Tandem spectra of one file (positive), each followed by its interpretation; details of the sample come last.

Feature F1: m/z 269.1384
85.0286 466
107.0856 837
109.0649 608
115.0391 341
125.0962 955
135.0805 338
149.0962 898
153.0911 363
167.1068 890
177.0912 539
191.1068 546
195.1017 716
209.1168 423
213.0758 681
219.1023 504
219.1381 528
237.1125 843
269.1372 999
Ion formula C14H21O5+; adduct and structure open. Estimated probability 1.00. RT = 451 s

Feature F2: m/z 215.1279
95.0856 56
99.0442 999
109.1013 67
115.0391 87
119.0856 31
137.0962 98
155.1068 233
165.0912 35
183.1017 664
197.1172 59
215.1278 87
Ion formula C11H19O4+; adduct and structure open. Estimated probability 1.00. RT = 452 s

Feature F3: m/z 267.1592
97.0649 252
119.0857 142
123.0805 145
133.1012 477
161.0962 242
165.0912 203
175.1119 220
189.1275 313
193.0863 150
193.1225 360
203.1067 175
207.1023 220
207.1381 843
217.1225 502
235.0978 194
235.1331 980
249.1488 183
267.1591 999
Ion formula C15H23O4+; adduct and structure open. Estimated probability 1.00. RT = 453 s

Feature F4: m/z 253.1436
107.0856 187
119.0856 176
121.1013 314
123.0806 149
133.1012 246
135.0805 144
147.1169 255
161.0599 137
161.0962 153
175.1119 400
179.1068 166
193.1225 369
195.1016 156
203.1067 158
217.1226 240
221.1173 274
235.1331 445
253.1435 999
C14H21O4+; most likely C14H20O4 as [M+H]+. No structure assigned. Estimated probability 0.78. RT = 453 s

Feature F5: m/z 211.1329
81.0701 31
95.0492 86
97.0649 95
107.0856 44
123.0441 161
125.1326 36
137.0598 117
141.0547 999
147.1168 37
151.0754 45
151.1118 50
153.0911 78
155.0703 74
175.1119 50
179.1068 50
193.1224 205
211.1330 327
Ion formula C12H19O3+; adduct and structure open. Estimated probability 1.00. RT = 454 s

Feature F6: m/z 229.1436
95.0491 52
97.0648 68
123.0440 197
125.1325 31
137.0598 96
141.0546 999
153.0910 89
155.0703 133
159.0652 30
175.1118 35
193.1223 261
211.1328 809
C12H21O4+; most likely C12H20O4 as [M+H]+. No structure assigned. Estimated probability 0.98. RT = 455 s

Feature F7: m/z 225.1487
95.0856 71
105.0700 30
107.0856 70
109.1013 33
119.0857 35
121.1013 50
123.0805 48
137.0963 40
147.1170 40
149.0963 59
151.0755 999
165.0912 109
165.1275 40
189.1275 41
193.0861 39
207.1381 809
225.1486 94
C13H21O3+; most likely C13H20O3 as [M+H]+. No structure assigned. Estimated probability 0.76. RT = 455 s

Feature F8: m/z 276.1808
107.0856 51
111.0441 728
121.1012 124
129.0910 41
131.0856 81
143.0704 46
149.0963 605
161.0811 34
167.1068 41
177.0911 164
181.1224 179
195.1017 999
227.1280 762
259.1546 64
Ion formula C13H26NO5+; adduct and structure open. Likely class: Fatty Acyls. Estimated probability 1.00. RT = 456 s

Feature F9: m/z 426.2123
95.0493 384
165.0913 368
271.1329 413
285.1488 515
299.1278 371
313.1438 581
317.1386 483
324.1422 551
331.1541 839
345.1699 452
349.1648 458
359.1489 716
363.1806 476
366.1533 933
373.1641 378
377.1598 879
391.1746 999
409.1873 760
Ion formula C21H32NO8+; adduct and structure open. Estimated probability 1.00. RT = 458 s

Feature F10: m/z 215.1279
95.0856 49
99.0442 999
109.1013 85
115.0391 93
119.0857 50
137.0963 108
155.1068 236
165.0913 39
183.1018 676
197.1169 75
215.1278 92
Ion formula C11H19O4+; adduct and structure open. Estimated probability 1.00. RT = 458 s

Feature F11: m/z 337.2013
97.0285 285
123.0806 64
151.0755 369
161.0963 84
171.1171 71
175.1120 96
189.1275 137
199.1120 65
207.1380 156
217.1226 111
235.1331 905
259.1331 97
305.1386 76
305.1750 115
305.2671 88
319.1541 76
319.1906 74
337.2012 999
Ion formula C19H29O5+; adduct and structure open. Estimated probability 0.99. RT = 459 s

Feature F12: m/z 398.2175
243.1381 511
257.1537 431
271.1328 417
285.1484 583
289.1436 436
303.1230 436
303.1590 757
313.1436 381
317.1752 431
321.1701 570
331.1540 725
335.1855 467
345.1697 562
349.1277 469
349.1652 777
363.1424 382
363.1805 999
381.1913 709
C20H32NO7+; most likely C20H28O7 as [M+NH4]+. No structure assigned. Estimated probability 0.97. RT = 459 s

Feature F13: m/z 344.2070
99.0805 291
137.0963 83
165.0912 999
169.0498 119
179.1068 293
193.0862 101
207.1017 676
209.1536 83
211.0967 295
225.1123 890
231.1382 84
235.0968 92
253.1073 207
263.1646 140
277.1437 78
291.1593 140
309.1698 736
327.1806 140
C17H30NO6+; most likely C17H26O6 as [M+NH4]+. No structure assigned. Estimated probability 0.99. RT = 461 s

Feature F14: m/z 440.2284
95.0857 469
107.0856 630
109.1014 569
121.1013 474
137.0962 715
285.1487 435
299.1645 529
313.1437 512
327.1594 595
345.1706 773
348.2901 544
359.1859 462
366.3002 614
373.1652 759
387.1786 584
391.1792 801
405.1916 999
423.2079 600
Ion formula C22H34NO8+; adduct and structure open. Estimated probability 1.00. RT = 462 s

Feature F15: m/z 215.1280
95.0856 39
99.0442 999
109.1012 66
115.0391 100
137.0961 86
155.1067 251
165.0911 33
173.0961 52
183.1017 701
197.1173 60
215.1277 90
Ion formula C11H19O4+; adduct and structure open. Estimated probability 1.00. RT = 464 s

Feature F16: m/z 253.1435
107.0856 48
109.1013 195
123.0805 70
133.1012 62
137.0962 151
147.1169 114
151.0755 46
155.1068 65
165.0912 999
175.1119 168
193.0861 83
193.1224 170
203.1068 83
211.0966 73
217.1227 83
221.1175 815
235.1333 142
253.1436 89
Ion formula C14H21O4+; adduct and structure open. Estimated probability 1.00. RT = 464 s

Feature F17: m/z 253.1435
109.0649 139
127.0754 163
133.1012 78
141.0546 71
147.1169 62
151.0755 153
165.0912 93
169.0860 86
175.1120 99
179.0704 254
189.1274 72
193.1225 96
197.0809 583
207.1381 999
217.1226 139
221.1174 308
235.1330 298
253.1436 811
Ion formula C14H21O4+; adduct and structure open. Estimated probability 1.00. RT = 470 s

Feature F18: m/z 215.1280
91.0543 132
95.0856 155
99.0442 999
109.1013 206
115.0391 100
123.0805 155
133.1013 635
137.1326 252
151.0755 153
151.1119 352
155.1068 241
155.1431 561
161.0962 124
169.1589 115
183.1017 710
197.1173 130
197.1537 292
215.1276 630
Ion formula C11H19O4+; adduct and structure open. Estimated probability 0.99. RT = 471 s

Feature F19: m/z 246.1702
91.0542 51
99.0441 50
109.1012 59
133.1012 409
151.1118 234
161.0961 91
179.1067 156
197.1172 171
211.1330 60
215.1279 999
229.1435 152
Ion formula C12H24NO4+; adduct and structure open. Estimated probability 1.00. RT = 471 s

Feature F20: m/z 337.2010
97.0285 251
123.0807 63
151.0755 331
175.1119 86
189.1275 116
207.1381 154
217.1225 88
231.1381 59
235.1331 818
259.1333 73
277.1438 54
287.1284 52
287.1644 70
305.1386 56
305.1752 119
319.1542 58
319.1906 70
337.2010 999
Ion formula C19H29O5+; adduct and structure open. Estimated probability 0.99. RT = 471 s

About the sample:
Source given for the study: Ocean Environmental Samples
MS platform: Q Exactive
Method: Q Exactive LC-MS
Title: 220420 PlumesBlooms EnvMetabOrbi
